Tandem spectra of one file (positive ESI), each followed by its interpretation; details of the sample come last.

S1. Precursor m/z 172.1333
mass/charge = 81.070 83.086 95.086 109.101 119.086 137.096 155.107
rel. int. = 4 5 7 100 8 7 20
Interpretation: Ion formula C9H18NO2+; adduct and structure open. Confidence 1.00. RT = 10.4 min.
Peak assignments: 81.070 C6H9+ loss of C3H9NO2; 83.086 C6H11+ loss of C3H7NO2; 95.086 C7H11+ loss of C2H7NO2; 109.101 C8H13+ loss of CH5NO2; 119.086 C9H11+ loss of 2 H2O + NH3; 137.096 C9H13O+ loss of H2O + NH3; 155.107 C9H15O2+ loss of NH3

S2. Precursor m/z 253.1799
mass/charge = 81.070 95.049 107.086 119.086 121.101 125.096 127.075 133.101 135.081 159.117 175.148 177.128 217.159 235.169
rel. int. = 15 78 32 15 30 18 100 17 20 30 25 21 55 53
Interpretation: Ion C15H25O3+, likely [M+H]+ of C15H24O3; structure open. Confidence 0.98. RT = 9.1 min.
Peak assignments: 81.070 C6H9+ loss of C9H16O3; 95.049 C6H7O+ loss of C9H18O2; 107.086 C8H11+ loss of C7H14O3; 119.086 C9H11+ loss of C6H14O3; 121.101 C9H13+ loss of C6H12O3; 125.096 C8H13O+ loss of C7H12O2; 127.075 C7H11O2+ loss of C8H14O; 133.101 C10H13+ loss of C5H12O3; 135.081 C9H11O+ loss of C6H14O2; 159.117 C12H15+ loss of C3H10O3; 175.148 C13H19+ loss of C2H6O3; 177.128 C12H17O+ loss of C3H8O2; 217.159 C15H21O+ loss of 2 H2O; 235.169 C15H23O2+ loss of H2O

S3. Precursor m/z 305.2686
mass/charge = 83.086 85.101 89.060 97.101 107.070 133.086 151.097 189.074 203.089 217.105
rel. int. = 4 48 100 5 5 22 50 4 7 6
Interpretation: Ion C17H37O4+, likely [M+H]+ of C17H36O4; structure open. Likely class: Organooxygen compounds. Confidence 0.97. RT = 10.6 min.
Possible structures for C17H36O4 [M+H]+ (probability): 2-[2-(2-undecoxyethoxy)ethoxy]ethanol, CCCCCCCCCCCOCCOCCOCCO: 27%; none of these: 73%
Peak assignments: 83.086 C6H11+; 85.101 C6H13+; 97.101 C7H13+; 107.070 C4H11O3+ loss of C13H26O; 151.097 C6H15O4+ loss of C11H22

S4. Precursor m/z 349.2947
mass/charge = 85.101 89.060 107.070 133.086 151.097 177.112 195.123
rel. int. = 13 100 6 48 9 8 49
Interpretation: Ion formula C19H41O5+; adduct and structure open. Likely class: Organooxygen compounds. Confidence 1.00. RT = 10.7 min.
Peak assignments: 85.101 C6H13+; 107.070 C4H11O3+; 151.097 C6H15O4+ loss of C13H26O; 195.123 C8H19O5+ loss of C11H22

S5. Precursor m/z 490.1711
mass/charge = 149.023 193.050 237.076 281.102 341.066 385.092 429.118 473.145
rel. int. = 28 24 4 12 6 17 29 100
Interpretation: Ion C24H28NO10+, likely [M+NH4]+ of C24H24O10; structure open. Likely class: Carboxylic acids and derivatives. Confidence 0.99. RT = 9.3 min.
Possible structures for C24H24O10 [M+NH4]+ (probability): O=C1OCCOCCOC(=O)c2ccc(cc2)C(=O)OCCOCCOC(=O)c2ccc1cc2: 22%; O=C1OCCOCCOC(=O)c2cccc(c2)C(=O)OCCOCCOC(=O)c2cccc1c2: 13%; O=C1OCCOCCOC(=O)c2ccccc2C(=O)OCCOCCOC(=O)c2ccccc21: 5%; none of these: 60%
Peak assignments: 149.023 C8H5O3+; 193.050 C10H9O4+; 237.076 C12H13O5+; 281.102 C14H17O6+; 341.066 C18H13O7+ loss of C6H15NO3; 385.092 C20H17O8+ loss of C4H11NO2; 429.118 C22H21O9+ loss of C2H7NO; 473.145 C24H25O10+ loss of NH3

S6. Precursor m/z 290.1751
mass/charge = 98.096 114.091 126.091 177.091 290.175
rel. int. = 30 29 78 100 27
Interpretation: Ion formula C17H24NO3+; adduct and structure open. Confidence 0.99. RT = 9.1 min.
Peak assignments: 98.096 C6H12N+ loss of C11H12O3; 114.091 C6H12NO+ loss of C11H12O2; 126.091 C7H12NO+ loss of C10H12O2; 177.091 C11H13O2+ loss of C6H11NO; 290.175 precursor

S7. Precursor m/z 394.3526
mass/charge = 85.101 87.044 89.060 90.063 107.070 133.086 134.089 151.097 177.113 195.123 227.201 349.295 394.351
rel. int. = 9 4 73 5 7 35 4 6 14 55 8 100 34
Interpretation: Ion C21H48NO5+, likely [M+NH4]+ of C21H44O5; structure open. Likely class: Organooxygen compounds. Confidence 0.97. RT = 10.8 min.
Possible structures for C21H44O5 [M+NH4]+ (probability): 2-[2-[2-(2-tridecoxyethoxy)ethoxy]ethoxy]ethanol, CCCCCCCCCCCCCOCCOCCOCCOCCO: 49%; none of these: 51%
Peak assignments: 85.101 C6H13+; 87.044 C4H7O2+; 107.070 C4H11O3+; 151.097 C6H15O4+; 195.123 C8H19O5+ loss of C13H29N; 349.295 C19H41O5+ loss of C2H7N; 394.351 precursor

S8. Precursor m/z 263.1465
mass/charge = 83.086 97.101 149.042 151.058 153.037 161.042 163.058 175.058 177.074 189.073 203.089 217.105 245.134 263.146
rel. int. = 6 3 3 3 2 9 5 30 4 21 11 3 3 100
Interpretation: Ion formula C16H23OS+; adduct and structure open. Confidence 0.91. RT = 9.7 min.
Peak assignments: 83.086 C6H11+ loss of C10H12OS; 97.101 C7H13+ loss of C9H10OS; 149.042 C9H9S+ loss of C7H14O; 151.058 C9H11S+ loss of C7H12O; 153.037 C8H9OS+ loss of C8H14; 161.042 C10H9S+ loss of C6H14O; 163.058 C10H11S+ loss of C6H12O; 175.058 C11H11S+ loss of C5H12O; 177.074 C11H13S+ loss of C5H10O; 189.073 C12H13S+ loss of C4H10O; 203.089 C13H15S+ loss of C3H8O; 217.105 C14H17S+ loss of C2H6O; 263.146 precursor

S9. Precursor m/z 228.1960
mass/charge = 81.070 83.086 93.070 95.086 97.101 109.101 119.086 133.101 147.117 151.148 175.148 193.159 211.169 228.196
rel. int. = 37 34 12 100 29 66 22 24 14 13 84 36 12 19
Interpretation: Ion formula C13H26NO2+; adduct and structure open. Likely class: Fatty Acyls. Confidence 1.00. RT = 10.3 min.
Peak assignments: 81.070 C6H9+ loss of C7H17NO2; 83.086 C6H11+ loss of C7H15NO2; 93.070 C7H9+ loss of C6H17NO2; 95.086 C7H11+ loss of C6H15NO2; 97.101 C7H13+ loss of C6H13NO2; 109.101 C8H13+ loss of C5H13NO2; 119.086 C9H11+ loss of C4H15NO2; 133.101 C10H13+ loss of C3H13NO2; 147.117 C11H15+ loss of C2H11NO2; 151.148 C11H19+ loss of C2H7NO2; 175.148 C13H19+ loss of 2 H2O + NH3; 193.159 C13H21O+ loss of H2O + NH3; 211.169 C13H23O2+ loss of NH3; 228.196 precursor

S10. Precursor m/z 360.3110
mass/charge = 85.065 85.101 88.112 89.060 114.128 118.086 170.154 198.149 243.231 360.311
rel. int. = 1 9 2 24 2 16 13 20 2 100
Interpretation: Best ion formula, uncertain: C20H42NO4+. Confidence 0.70. RT = 9.6 min.
Peak assignments: 85.065 C5H9O+; 85.101 C6H13+; 88.112 C5H14N+; 114.128 C7H16N+; 118.086 C5H12NO2+; 170.154 C10H20NO+ loss of C10H22O3; 198.149 C11H20NO2+ loss of C9H22O2; 243.231 C15H31O2+ loss of C5H11NO2; 360.311 precursor

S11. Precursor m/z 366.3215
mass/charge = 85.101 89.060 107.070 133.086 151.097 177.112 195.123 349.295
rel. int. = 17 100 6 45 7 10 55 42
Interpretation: Ion C19H44NO5+, likely [M+NH4]+ of C19H40O5; structure open. Likely class: Organooxygen compounds. Confidence 0.99. RT = 10.8 min.
Possible structures for C19H40O5 [M+NH4]+ (probability): 2-[2-[2-(2-undecoxyethoxy)ethoxy]ethoxy]ethanol, CCCCCCCCCCCOCCOCCOCCOCCO: 49%; none of these: 51%
Peak assignments: 85.101 C6H13+; 107.070 C4H11O3+; 151.097 C6H15O4+; 195.123 C8H19O5+ loss of C11H25N; 349.295 C19H41O5+ loss of NH3

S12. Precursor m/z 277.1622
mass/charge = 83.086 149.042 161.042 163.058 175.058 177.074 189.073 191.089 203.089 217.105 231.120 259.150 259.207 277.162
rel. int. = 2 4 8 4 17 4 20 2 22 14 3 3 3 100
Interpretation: Ion formula C17H25OS+; adduct and structure open. Confidence 0.91. RT = 10.2 min.
Peak assignments: 83.086 C6H11+ loss of C11H14OS; 149.042 C9H9S+ loss of C8H16O; 161.042 C10H9S+ loss of C7H16O; 163.058 C10H11S+ loss of C7H14O; 175.058 C11H11S+ loss of C6H14O; 177.074 C11H13S+ loss of C6H12O; 189.073 C12H13S+ loss of C5H12O; 191.089 C12H15S+ loss of C5H10O; 203.089 C13H15S+ loss of C4H10O; 217.105 C14H17S+ loss of C3H8O; 231.120 C15H19S+ loss of C2H6O; 277.162 precursor

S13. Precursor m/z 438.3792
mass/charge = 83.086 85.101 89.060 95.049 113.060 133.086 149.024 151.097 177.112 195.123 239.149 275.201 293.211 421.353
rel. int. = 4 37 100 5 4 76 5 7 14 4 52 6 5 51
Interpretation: Ion C23H52NO6+, likely [M+NH4]+ of C23H48O6; structure open. Likely class: Organooxygen compounds. Confidence 0.98. RT = 10.9 min.
Possible structures for C23H48O6 [M+NH4]+ (probability): 2-[2-[2-[2-(2-tridecoxyethoxy)ethoxy]ethoxy]ethoxy]ethanol, CCCCCCCCCCCCCOCCOCCOCCOCCOCCO: 30%; none of these: 70%
Peak assignments: 83.086 C6H11+; 85.101 C6H13+; 95.049 C6H7O+; 113.060 C6H9O2+; 151.097 C6H15O4+; 195.123 C8H19O5+; 239.149 C10H23O6+ loss of C13H29N; 421.353 C23H49O6+ loss of NH3

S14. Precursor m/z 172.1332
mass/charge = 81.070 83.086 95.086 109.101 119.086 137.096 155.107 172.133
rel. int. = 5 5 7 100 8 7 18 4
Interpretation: Ion formula C9H18NO2+; adduct and structure open. Confidence 1.00. RT = 10.1 min.
Peak assignments: 81.070 C6H9+ loss of C3H9NO2; 83.086 C6H11+ loss of C3H7NO2; 95.086 C7H11+ loss of C2H7NO2; 109.101 C8H13+ loss of CH5NO2; 119.086 C9H11+ loss of 2 H2O + NH3; 137.096 C9H13O+ loss of H2O + NH3; 155.107 C9H15O2+ loss of NH3; 172.133 precursor

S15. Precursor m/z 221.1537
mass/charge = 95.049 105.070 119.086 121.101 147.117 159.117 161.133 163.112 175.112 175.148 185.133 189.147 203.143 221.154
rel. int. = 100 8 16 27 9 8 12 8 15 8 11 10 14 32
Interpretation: Ion formula C14H21O2+; adduct and structure open. Confidence 1.00. RT = 10.2 min.
Peak assignments: 95.049 C6H7O+ loss of C8H14O; 105.070 C8H9+ loss of C6H12O2; 119.086 C9H11+ loss of C5H10O2; 121.101 C9H13+ loss of C5H8O2; 147.117 C11H15+ loss of C3H6O2; 159.117 C12H15+ loss of C2H6O2; 161.133 C12H17+ loss of C2H4O2; 163.112 C11H15O+ loss of C3H6O; 175.112 C12H15O+ loss of C2H6O; 175.148 C13H19+ loss of CH2O2; 185.133 C14H17+ loss of 2 H2O; 203.143 C14H19O+ loss of H2O; 221.154 precursor

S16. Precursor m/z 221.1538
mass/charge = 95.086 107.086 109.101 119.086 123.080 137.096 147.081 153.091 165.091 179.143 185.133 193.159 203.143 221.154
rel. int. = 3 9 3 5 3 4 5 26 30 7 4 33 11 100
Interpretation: Ion formula C14H21O2+; adduct and structure open. Confidence 1.00. RT = 10.6 min.
Peak assignments: 95.086 C7H11+ loss of C7H10O2; 107.086 C8H11+ loss of C6H10O2; 109.101 C8H13+ loss of C6H8O2; 119.086 C9H11+ loss of C5H10O2; 123.080 C8H11O+ loss of C6H10O; 137.096 C9H13O+ loss of C5H8O; 147.081 C10H11O+ loss of C4H10O; 153.091 C9H13O2+ loss of C5H8; 165.091 C10H13O2+ loss of C4H8; 179.143 C12H19O+ loss of C2H2O; 185.133 C14H17+ loss of 2 H2O; 193.159 C13H21O+ loss of CO; 203.143 C14H19O+ loss of H2O; 221.154 precursor

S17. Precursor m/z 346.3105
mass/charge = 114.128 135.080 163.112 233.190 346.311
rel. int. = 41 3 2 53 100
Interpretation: Ion C23H40NO+, likely [M+H]+ of C23H39NO; structure open. Confidence 0.74. RT = 9.5 min.
Peak assignments: 114.128 C7H16N+; 135.080 C9H11O+; 163.112 C11H15O+ loss of C12H25N; 233.190 C16H25O+ loss of C7H15N; 346.311 precursor

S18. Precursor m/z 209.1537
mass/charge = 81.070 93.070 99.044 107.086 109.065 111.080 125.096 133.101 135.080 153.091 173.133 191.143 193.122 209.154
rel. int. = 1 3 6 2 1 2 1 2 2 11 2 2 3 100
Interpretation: Ion formula C13H21O2+; adduct and structure open. Confidence 1.00. RT = 9.3 min.
Peak assignments: 81.070 C6H9+ loss of C7H12O2; 93.070 C7H9+ loss of C6H12O2; 99.044 C5H7O2+ loss of C8H14; 107.086 C8H11+ loss of C5H10O2; 109.065 C7H9O+ loss of C6H12O; 111.080 C7H11O+ loss of C6H10O; 125.096 C8H13O+ loss of C5H8O; 133.101 C10H13+ loss of C3H8O2; 135.080 C9H11O+ loss of C4H10O; 153.091 C9H13O2+ loss of C4H8; 173.133 C13H17+ loss of 2 H2O; 191.143 C13H19O+ loss of H2O; 193.122 C12H17O2+ loss of CH4; 209.154 precursor

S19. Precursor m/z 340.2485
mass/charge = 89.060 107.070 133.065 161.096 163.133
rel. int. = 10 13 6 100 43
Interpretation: Ion formula C19H34NO4+; adduct and structure open. Confidence 1.00. RT = 10.2 min.
Peak assignments: 107.070 C4H11O3+; 133.065 C9H9O+; 161.096 C11H13O+ loss of C8H21NO3; 163.133 C8H19O3+ loss of C11H15NO

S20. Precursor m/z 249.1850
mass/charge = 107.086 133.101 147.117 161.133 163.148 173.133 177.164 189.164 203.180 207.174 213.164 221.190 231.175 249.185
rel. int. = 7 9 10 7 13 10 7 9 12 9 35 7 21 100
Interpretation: Ion C16H25O2+, likely [M+H]+ of C16H24O2; structure open. Confidence 0.77. RT = 10.0 min.
Peak assignments: 107.086 C8H11+ loss of C8H14O2; 133.101 C10H13+ loss of C6H12O2; 147.117 C11H15+ loss of C5H10O2; 161.133 C12H17+ loss of C4H8O2; 163.148 C12H19+ loss of C4H6O2; 173.133 C13H17+ loss of C3H8O2; 177.164 C13H21+ loss of C3H4O2; 189.164 C14H21+ loss of C2H4O2; 203.180 C15H23+ loss of CH2O2; 207.174 C14H23O+ loss of C2H2O; 213.164 C16H21+ loss of 2 H2O; 221.190 C15H25O+ loss of CO; 231.175 C16H23O+ loss of H2O; 249.185 precursor

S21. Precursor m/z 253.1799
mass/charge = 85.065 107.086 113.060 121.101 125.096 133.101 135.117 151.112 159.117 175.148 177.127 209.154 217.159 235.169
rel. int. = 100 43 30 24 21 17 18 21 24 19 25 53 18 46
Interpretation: Ion C15H25O3+, likely [M+H]+ of C15H24O3; structure open. Confidence 0.86. RT = 9.8 min.
Peak assignments: 85.065 C5H9O+ loss of C10H16O2; 107.086 C8H11+ loss of C7H14O3; 113.060 C6H9O2+ loss of C9H16O; 121.101 C9H13+ loss of C6H12O3; 125.096 C8H13O+ loss of C7H12O2; 133.101 C10H13+ loss of C5H12O3; 135.117 C10H15+ loss of C5H10O3; 151.112 C10H15O+ loss of C5H10O2; 159.117 C12H15+ loss of C3H10O3; 175.148 C13H19+ loss of C2H6O3; 177.127 C12H17O+ loss of C3H8O2; 209.154 C13H21O2+ loss of C2H4O; 217.159 C15H21O+ loss of 2 H2O; 235.169 C15H23O2+ loss of H2O

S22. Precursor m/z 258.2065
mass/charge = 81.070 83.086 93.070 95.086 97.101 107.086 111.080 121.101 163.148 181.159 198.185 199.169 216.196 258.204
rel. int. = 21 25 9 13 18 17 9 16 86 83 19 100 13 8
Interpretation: Ion formula C14H28NO3+; adduct and structure open. Confidence 1.00. RT = 9.1 min.
Peak assignments: 81.070 C6H9+ loss of C8H19NO3; 83.086 C6H11+ loss of C8H17NO3; 93.070 C7H9+ loss of C7H19NO3; 95.086 C7H11+ loss of C7H17NO3; 97.101 C7H13+ loss of C7H15NO3; 107.086 C8H11+ loss of C6H17NO3; 111.080 C7H11O+ loss of C7H17NO2; 121.101 C9H13+ loss of C5H15NO3; 163.148 C12H19+ loss of C2H9NO3; 181.159 C12H21O+ loss of C2H7NO2; 198.185 C12H24NO+ loss of C2H4O2; 199.169 C12H23O2+ loss of C2H5NO; 216.196 C12H26NO2+ loss of C2H2O; 258.204 precursor

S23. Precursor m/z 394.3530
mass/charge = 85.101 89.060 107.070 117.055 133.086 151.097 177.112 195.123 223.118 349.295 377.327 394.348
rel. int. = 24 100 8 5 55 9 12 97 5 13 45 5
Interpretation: Ion C21H48NO5+, likely [M+NH4]+ of C21H44O5; structure open. Likely class: Organooxygen compounds. Confidence 0.94. RT = 11.0 min.
Possible structures for C21H44O5 [M+NH4]+ (probability): 2-[2-[2-(2-tridecoxyethoxy)ethoxy]ethoxy]ethanol, CCCCCCCCCCCCCOCCOCCOCCOCCO: 13%; 2-[2-[2-(2-tridecan-7-yloxyethoxy)ethoxy]ethoxy]ethanol, CCCCCCC(CCCCCC)OCCOCCOCCOCCO: 6%; CCCCCCCCCCCC(C)OCCOCCOCCOCCO (in silico): 4%; none of these: 77%
Peak assignments: 85.101 C6H13+; 107.070 C4H11O3+; 117.055 C5H9O3+; 151.097 C6H15O4+; 195.123 C8H19O5+ loss of C13H29N; 349.295 C19H41O5+ loss of C2H7N; 377.327 C21H45O5+ loss of NH3

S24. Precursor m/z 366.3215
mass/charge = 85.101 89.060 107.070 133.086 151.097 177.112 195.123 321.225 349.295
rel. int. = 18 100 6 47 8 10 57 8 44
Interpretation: Ion C19H44NO5+, likely [M+NH4]+ of C19H40O5; structure open. Likely class: Organooxygen compounds. Confidence 0.99. RT = 10.9 min.
Possible structures for C19H40O5 [M+NH4]+ (probability): 2-[2-[2-(2-undecoxyethoxy)ethoxy]ethoxy]ethanol, CCCCCCCCCCCOCCOCCOCCOCCO: 49%; none of these: 51%
Peak assignments: 85.101 C6H13+; 107.070 C4H11O3+; 151.097 C6H15O4+; 195.123 C8H19O5+ loss of C11H25N; 349.295 C19H41O5+ loss of NH3

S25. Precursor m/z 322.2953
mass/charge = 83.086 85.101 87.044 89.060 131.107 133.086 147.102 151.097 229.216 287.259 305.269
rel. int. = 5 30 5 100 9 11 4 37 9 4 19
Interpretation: Ion C17H40NO4+, likely [M+NH4]+ of C17H36O4; structure open. Likely class: Organooxygen compounds. Confidence 0.97. RT = 10.7 min.
Possible structures for C17H36O4 [M+NH4]+ (probability): CCCCCCCCCCOCCOCCOCC(C)O (in silico): 16%; none of these: 84%
Peak assignments: 83.086 C6H11+; 85.101 C6H13+; 87.044 C4H7O2+; 131.107 C7H15O2+ loss of C10H25NO2; 147.102 C7H15O3+ loss of C10H25NO; 151.097 C6H15O4+ loss of C11H25N; 229.216 C14H29O2+ loss of C3H11NO2; 287.259 C17H35O3+ loss of H2O + NH3; 305.269 C17H37O4+ loss of NH3

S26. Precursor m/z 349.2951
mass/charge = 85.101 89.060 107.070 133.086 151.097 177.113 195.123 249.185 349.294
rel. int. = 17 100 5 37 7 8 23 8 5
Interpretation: Ion C19H41O5+, likely [M+H]+ of C19H40O5; structure open. Likely class: Organooxygen compounds. Confidence 0.98. RT = 10.9 min.
Possible structures for C19H40O5 [M+H]+ (probability): 2-[2-[2-(2-undecoxyethoxy)ethoxy]ethoxy]ethanol, CCCCCCCCCCCOCCOCCOCCOCCO: 30%; 2-[2-[2-[2-(3-methyldecoxy)ethoxy]ethoxy]ethoxy]ethanol, CCCCCCCC(C)CCOCCOCCOCCOCCO: 6%; 2-[2-[2-[2-(2-methyldecoxy)ethoxy]ethoxy]ethoxy]ethanol, CCCCCCCCC(C)COCCOCCOCCOCCO: 5%; 2-[2-[2-[2-(9-methyldecoxy)ethoxy]ethoxy]ethoxy]ethanol, CC(C)CCCCCCCCOCCOCCOCCOCCO: 4%; 2-[2-[2-[2-(4-methyldecoxy)ethoxy]ethoxy]ethoxy]ethanol, CCCCCCC(C)CCCOCCOCCOCCOCCO: 3%; none of these: 52%
Peak assignments: 85.101 C6H13+; 107.070 C4H11O3+; 151.097 C6H15O4+ loss of C13H26O; 195.123 C8H19O5+ loss of C11H22; 349.294 precursor

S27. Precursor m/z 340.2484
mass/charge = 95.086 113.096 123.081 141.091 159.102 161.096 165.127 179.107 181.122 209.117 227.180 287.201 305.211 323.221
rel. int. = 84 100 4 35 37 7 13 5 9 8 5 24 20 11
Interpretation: Ion C19H34NO4+, likely [M+NH4]+ of C19H30O4; structure open. Confidence 0.99. RT = 9.6 min.
Peak assignments: 95.086 C7H11+; 113.096 C7H13O+; 123.081 C8H11O+; 141.091 C8H13O2+ loss of C11H21NO2; 159.102 C8H15O3+ loss of C11H19NO; 161.096 C11H13O+ loss of C8H21NO3; 165.127 C11H17O+ loss of C8H17NO3; 179.107 C11H15O2+ loss of C8H19NO2; 181.122 C11H17O2+ loss of C8H17NO2; 209.117 C12H17O3+ loss of C7H17NO; 227.180 C17H23+ loss of C2H11NO4; 287.201 C19H27O2+ loss of 2 H2O + NH3; 305.211 C19H29O3+ loss of H2O + NH3; 323.221 C19H31O4+ loss of NH3

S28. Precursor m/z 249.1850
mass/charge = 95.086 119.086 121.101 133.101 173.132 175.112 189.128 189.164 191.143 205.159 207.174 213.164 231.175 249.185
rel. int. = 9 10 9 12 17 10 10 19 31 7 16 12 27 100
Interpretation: Ion formula C16H25O2+; adduct and structure open. Confidence 1.00. RT = 9.7 min.
Peak assignments: 95.086 C7H11+ loss of C9H14O2; 119.086 C9H11+ loss of C7H14O2; 121.101 C9H13+ loss of C7H12O2; 133.101 C10H13+ loss of C6H12O2; 173.132 C13H17+ loss of C3H8O2; 175.112 C12H15O+ loss of C4H10O; 189.128 C13H17O+ loss of C3H8O; 189.164 C14H21+ loss of C2H4O2; 191.143 C13H19O+ loss of C3H6O; 205.159 C14H21O+ loss of C2H4O; 207.174 C14H23O+ loss of C2H2O; 213.164 C16H21+ loss of 2 H2O; 231.175 C16H23O+ loss of H2O; 249.185 precursor

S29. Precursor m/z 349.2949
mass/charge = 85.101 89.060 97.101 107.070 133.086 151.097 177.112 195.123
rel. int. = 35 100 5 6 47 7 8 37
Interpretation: Ion formula C19H41O5+; adduct and structure open. Likely class: Organooxygen compounds. Confidence 1.00. RT = 10.6 min.
Peak assignments: 85.101 C6H13+; 97.101 C7H13+; 107.070 C4H11O3+; 151.097 C6H15O4+ loss of C13H26O; 195.123 C8H19O5+ loss of C11H22

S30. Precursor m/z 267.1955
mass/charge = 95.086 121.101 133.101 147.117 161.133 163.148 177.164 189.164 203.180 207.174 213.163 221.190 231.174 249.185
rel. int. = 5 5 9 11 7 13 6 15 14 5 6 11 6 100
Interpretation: Ion C16H27O3+, likely [M+H]+ of C16H26O3; structure open. Confidence 0.96. RT = 9.1 min.
Peak assignments: 95.086 C7H11+ loss of C9H16O3; 121.101 C9H13+ loss of C7H14O3; 133.101 C10H13+ loss of C6H14O3; 147.117 C11H15+ loss of C5H12O3; 161.133 C12H17+ loss of C4H10O3; 163.148 C12H19+ loss of C4H8O3; 177.164 C13H21+ loss of C3H6O3; 189.164 C14H21+ loss of C2H6O3; 203.180 C15H23+ loss of CH2O2 + H2O; 207.174 C14H23O+ loss of C2H4O2; 213.163 C16H21+ loss of 3 H2O; 221.190 C15H25O+ loss of CH2O2; 231.174 C16H23O+ loss of 2 H2O; 249.185 C16H25O2+ loss of H2O

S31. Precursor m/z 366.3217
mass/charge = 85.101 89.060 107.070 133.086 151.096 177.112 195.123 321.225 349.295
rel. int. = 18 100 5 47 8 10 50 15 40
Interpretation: Ion C19H44NO5+, likely [M+NH4]+ of C19H40O5; structure open. Likely class: Organooxygen compounds. Confidence 0.99. RT = 11.0 min.
Possible structures for C19H40O5 [M+NH4]+ (probability): 2-[2-[2-(2-undecoxyethoxy)ethoxy]ethoxy]ethanol, CCCCCCCCCCCOCCOCCOCCOCCO: 49%; none of these: 51%
Peak assignments: 85.101 C6H13+; 107.070 C4H11O3+; 151.096 C6H15O4+; 195.123 C8H19O5+ loss of C11H25N; 349.295 C19H41O5+ loss of NH3

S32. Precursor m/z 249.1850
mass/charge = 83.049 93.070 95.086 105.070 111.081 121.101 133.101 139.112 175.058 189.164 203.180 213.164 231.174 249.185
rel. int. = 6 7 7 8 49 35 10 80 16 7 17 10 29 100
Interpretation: Ion formula C16H25O2+; adduct and structure open. Confidence 1.00. RT = 9.6 min.
Peak assignments: 83.049 C5H7O+ loss of C11H18O; 93.070 C7H9+ loss of C9H16O2; 95.086 C7H11+ loss of C9H14O2; 105.070 C8H9+ loss of C8H16O2; 111.081 C7H11O+ loss of C9H14O; 121.101 C9H13+ loss of C7H12O2; 133.101 C10H13+ loss of C6H12O2; 139.112 C9H15O+ loss of C7H10O; 189.164 C14H21+ loss of C2H4O2; 203.180 C15H23+ loss of CH2O2; 213.164 C16H21+ loss of 2 H2O; 231.174 C16H23O+ loss of H2O; 249.185 precursor

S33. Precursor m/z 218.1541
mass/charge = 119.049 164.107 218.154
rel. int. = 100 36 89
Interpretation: Ion C14H20NO+, likely [M+H]+ of C14H19NO; structure open. Likely class: Benzene and substituted derivatives. Confidence 0.98. RT = 9.5 min.
Peak assignments: 119.049 C8H7O+ loss of C6H13N; 164.107 C10H14NO+ loss of C4H6; 218.154 precursor

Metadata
Acquired on: Q Exactive
Run details: run type: blank
Project: Moorea2021 Diel PearlJam Recharge
MassIVE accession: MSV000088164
